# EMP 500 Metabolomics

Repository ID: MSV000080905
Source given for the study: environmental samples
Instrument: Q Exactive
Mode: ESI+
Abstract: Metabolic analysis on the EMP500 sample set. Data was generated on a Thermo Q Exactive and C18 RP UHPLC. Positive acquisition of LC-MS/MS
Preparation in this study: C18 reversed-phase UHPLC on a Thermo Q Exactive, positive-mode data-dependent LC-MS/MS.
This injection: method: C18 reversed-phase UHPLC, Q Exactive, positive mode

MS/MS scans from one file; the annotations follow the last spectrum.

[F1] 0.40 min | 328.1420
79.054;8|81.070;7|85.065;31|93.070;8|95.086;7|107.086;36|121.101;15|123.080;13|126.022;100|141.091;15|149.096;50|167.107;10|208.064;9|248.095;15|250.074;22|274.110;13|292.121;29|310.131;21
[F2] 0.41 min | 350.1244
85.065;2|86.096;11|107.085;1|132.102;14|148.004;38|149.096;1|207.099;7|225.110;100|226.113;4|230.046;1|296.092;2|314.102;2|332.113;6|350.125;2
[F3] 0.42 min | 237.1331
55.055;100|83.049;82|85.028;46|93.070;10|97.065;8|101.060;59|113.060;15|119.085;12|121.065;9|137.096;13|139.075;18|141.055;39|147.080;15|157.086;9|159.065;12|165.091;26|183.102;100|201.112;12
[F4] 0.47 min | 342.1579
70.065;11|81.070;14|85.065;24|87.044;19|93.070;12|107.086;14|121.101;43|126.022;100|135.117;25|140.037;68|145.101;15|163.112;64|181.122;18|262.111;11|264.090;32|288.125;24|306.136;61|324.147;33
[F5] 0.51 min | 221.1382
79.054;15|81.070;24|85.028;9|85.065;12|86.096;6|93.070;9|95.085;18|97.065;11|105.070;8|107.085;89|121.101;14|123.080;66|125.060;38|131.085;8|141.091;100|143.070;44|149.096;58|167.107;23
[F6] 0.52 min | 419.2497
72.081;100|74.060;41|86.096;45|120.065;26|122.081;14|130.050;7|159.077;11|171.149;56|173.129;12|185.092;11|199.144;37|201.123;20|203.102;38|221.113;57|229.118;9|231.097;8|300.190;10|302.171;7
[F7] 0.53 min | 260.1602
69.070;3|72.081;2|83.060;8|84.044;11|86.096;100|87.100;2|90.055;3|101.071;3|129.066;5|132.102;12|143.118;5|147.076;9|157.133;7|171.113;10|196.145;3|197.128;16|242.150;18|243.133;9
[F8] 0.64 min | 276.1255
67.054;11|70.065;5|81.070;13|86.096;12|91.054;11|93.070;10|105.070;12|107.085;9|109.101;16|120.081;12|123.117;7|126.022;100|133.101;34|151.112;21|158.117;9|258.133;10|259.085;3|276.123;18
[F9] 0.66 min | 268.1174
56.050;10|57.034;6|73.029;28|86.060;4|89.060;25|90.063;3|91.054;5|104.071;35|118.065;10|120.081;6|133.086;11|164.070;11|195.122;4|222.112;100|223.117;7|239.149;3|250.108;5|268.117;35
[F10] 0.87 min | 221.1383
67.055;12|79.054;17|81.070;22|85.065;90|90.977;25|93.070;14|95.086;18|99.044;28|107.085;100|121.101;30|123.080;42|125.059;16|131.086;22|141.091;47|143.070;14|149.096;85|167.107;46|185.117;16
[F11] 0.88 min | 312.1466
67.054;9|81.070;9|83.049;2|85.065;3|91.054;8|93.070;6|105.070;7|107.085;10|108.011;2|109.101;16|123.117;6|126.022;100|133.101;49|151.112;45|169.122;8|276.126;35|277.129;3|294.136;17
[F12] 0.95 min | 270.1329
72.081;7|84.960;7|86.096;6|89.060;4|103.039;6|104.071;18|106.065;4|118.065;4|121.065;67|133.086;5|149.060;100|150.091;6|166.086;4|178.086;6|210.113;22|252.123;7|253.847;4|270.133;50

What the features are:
F1 (328.1420): Likely formula C12H25NO7S ([M+H]+, ion C12H26NO7S+). Class: Fatty Acyls. (p = 0.99).
Peak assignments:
- 310.131 = C12H24NO6S+ loss of H2O
- 292.121 = C12H22NO5S+ loss of 2 H2O
- 274.110 = C12H20NO4S+ loss of 3 H2O
- 250.074 = C9H16NO5S+ loss of C3H10O2
- 248.095 = C10H18NO4S+ loss of C2H8O3
- 208.064 = C7H14NO4S+
- 167.107 = C10H15O2+
- 149.096 = C10H13O+
- 141.091 = C8H13O2+
- 126.022 = C2H8NO3S+
- 123.080 = C8H11O+
- 121.101 = C9H13+
- 107.086 = C8H11+
- 95.086 = C7H11+
- 93.070 = C7H9+
- 85.065 = C5H9O+
- 81.070 = C6H9+
- 79.054 = C6H7+
F2 (350.1244): Likely formula C12H25NO7S ([M+Na]+, ion C12H25NNaO7S+). Another ion of the same compound would help confirm this.
Peak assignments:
- 350.125 = C12H25NNaO7S+ (precursor)
- 332.113 = C12H23NNaO6S+ loss of H2O
- 225.110 = C10H18NaO4+
- 132.102 = C6H14NO2+
- 86.096 = C5H12N+
F3 (237.1331): Composition C10H21O6+; not identified further. (p = 1.00).
Peak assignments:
- 201.112 = C10H17O4+ loss of 2 H2O
- 183.102 = C10H15O3+ loss of 3 H2O
- 165.091 = C10H13O2+ loss of H8O4
- 159.065 = C7H11O4+ loss of C3H10O2
- 157.086 = C8H13O3+ loss of C2H8O3
- 147.080 = C10H11O+ loss of H10O5
- 141.055 = C7H9O3+ loss of C3H12O3
- 139.075 = C8H11O2+ loss of C2H10O4
- 137.096 = C9H13O+
- 121.065 = C8H9O+
- 119.085 = C9H11+
- 113.060 = C6H9O2+
- 101.060 = C5H9O2+
- 97.065 = C6H9O+
- 93.070 = C7H9+
- 85.028 = C4H5O2+
- 83.049 = C5H7O+
- 55.055 = C4H7+
F4 (342.1579): Likely formula C13H27NO7S ([M+H]+, ion C13H28NO7S+). (p = 0.94).
Peak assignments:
- 324.147 = C13H26NO6S+ loss of H2O
- 306.136 = C13H24NO5S+ loss of 2 H2O
- 288.125 = C13H22NO4S+ loss of 3 H2O
- 264.090 = C10H18NO5S+ loss of C3H10O2
- 262.111 = C11H20NO4S+ loss of C2H8O3
- 181.122 = C11H17O2+
- 163.112 = C11H15O+
- 145.101 = C11H13+
- 140.037 = C3H10NO3S+
- 135.117 = C10H15+
- 126.022 = C2H8NO3S+
- 121.101 = C9H13+
- 107.086 = C8H11+
- 93.070 = C7H9+
- 87.044 = C4H7O2+
- 85.065 = C5H9O+
- 81.070 = C6H9+
- 70.065 = C4H8N+
F5 (221.1382): Likely formula C10H20O5 ([M+H]+, ion C10H21O5+). (p = 1.00).
Peak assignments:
- 167.107 = C10H15O2+ loss of 3 H2O
- 149.096 = C10H13O+ loss of H8O4
- 143.070 = C7H11O3+ loss of C3H10O2
- 141.091 = C8H13O2+ loss of C2H8O3
- 131.085 = C10H11+ loss of H10O5
- 125.060 = C7H9O2+ loss of C3H12O3
- 123.080 = C8H11O+ loss of C2H10O4
- 121.101 = C9H13+
- 107.085 = C8H11+
- 105.070 = C8H9+
- 97.065 = C6H9O+
- 95.085 = C7H11+
- 93.070 = C7H9+
- 85.065 = C5H9O+
- 85.028 = C4H5O2+
- 81.070 = C6H9+
- 79.054 = C6H7+
F6 (419.2497): Likely formula C18H34N4O7 ([M+H]+, ion C18H35N4O7+). Class: Polypeptides. (p = 1.00).
Peak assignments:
- 302.171 = C13H24N3O5+
- 300.190 = C14H26N3O4+
- 231.097 = C9H15N2O5+
- 229.118 = C10H17N2O4+
- 221.113 = C8H17N2O5+
- 203.102 = C8H15N2O4+
- 201.123 = C9H17N2O3+
- 199.144 = C10H19N2O2+
- 185.092 = C8H13N2O3+
- 173.129 = C8H17N2O2+
- 171.149 = C9H19N2O+
- 159.077 = C6H11N2O3+
- 130.050 = C5H8NO3+
- 122.081 = C4H12NO3+
- 120.065 = C4H10NO3+
- 86.096 = C5H12N+
- 74.060 = C3H8NO+
- 72.081 = C4H10N+
F7 (260.1602): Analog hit: gamma-Glutamylleucine | CC(C)CC(NC(=O)CCC(N)C(=O)O)C(=O)O | [M+H]+ | delta -0.9840 | +HN -O. (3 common, 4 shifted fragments) Ion C11H22N3O4+, neutral C11H21N3O4. The link is tentative.
Peak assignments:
- 243.133 = C11H19N2O4+ loss of NH3
- 242.150 = C11H20N3O3+ loss of H2O
- 197.128 = C10H17N2O2+ loss of CH5NO2
- 132.102 = C6H14NO2+
- 129.066 = C5H9N2O2+
- 101.071 = C4H9N2O+
- 86.096 = C5H12N+
- 84.044 = C4H6NO+
- 83.060 = C4H7N2+
F8 (276.1255): Composition C12H22NO4S+; not identified further. Class: Fatty Acyls.
Peak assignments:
- 276.123 = C12H22NO4S+ (precursor)
- 158.117 = C8H16NO2+
- 151.112 = C10H15O+
- 133.101 = C10H13+
- 126.022 = C2H8NO3S+
- 123.117 = C9H15+
- 120.081 = C8H10N+
- 109.101 = C8H13+
- 107.085 = C8H11+
- 105.070 = C8H9+
- 93.070 = C7H9+
- 91.054 = C7H7+
- 86.096 = C5H12N+
- 81.070 = C6H9+
- 70.065 = C4H8N+
- 67.054 = C5H7+
F9 (268.1174): Likely formula C13H17NO5 ([M+H]+, ion C13H18NO5+). (p = 0.89).
Peak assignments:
- 268.117 = C13H18NO5+ (precursor)
- 250.108 = C13H16NO4+ loss of H2O
- 222.112 = C12H16NO3+ loss of CH2O2
- 164.070 = C9H10NO2+
- 133.086 = C6H13O3+
- 120.081 = C8H10N+
- 118.065 = C8H8N+
- 104.071 = C4H10NO2+
- 91.054 = C7H7+
- 89.060 = C4H9O2+
- 73.029 = C3H5O2+
- 57.034 = C3H5O+
- 56.050 = C3H6N+
F10 (221.1383): Likely formula C10H20O5 ([M+H]+, ion C10H21O5+). (p = 0.99).
Peak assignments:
- 185.117 = C10H17O3+ loss of 2 H2O
- 167.107 = C10H15O2+ loss of 3 H2O
- 149.096 = C10H13O+ loss of H8O4
- 143.070 = C7H11O3+ loss of C3H10O2
- 141.091 = C8H13O2+ loss of C2H8O3
- 131.086 = C10H11+ loss of H10O5
- 125.059 = C7H9O2+ loss of C3H12O3
- 123.080 = C8H11O+ loss of C2H10O4
- 121.101 = C9H13+
- 107.085 = C8H11+
- 99.044 = C5H7O2+
- 95.086 = C7H11+
- 93.070 = C7H9+
- 85.065 = C5H9O+
- 81.070 = C6H9+
- 79.054 = C6H7+
- 67.055 = C5H7+
F11 (312.1466): Likely formula C12H25NO6S ([M+H]+, ion C12H26NO6S+). Class: Fatty Acyls. (p = 0.99).
Peak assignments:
- 294.136 = C12H24NO5S+ loss of H2O
- 276.126 = C12H22NO4S+ loss of 2 H2O
- 169.122 = C10H17O2+
- 151.112 = C10H15O+
- 133.101 = C10H13+
- 126.022 = C2H8NO3S+
- 123.117 = C9H15+
- 109.101 = C8H13+
- 107.085 = C8H11+
- 105.070 = C8H9+
- 93.070 = C7H9+
- 91.054 = C7H7+
- 81.070 = C6H9+
- 67.054 = C5H7+
F12 (270.1329): Likely formula C13H19NO5 ([M+H]+, ion C13H20NO5+). Class: Carboxylic acids and derivatives. (p = 0.98).
Peak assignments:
- 270.133 = C13H20NO5+ (precursor)
- 252.123 = C13H18NO4+ loss of H2O
- 210.113 = C11H16NO3+ loss of C2H4O2
- 178.086 = C10H12NO2+ loss of C3H8O3
- 150.091 = C9H12NO+
- 149.060 = C9H9O2+
- 133.086 = C6H13O3+
- 121.065 = C8H9O+
- 104.071 = C4H10NO2+
- 103.039 = C4H7O3+
- 86.096 = C5H12N+
- 72.081 = C4H10N+
Structure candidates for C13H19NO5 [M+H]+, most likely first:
- 0.14 COC(=O)C(NCC(O)C(O)CO)c1ccccc1 (in silico)
- 0.04 O=C(O)C(Cc1ccccc1)NCC(O)C(O)CO
- 0.82 not listed
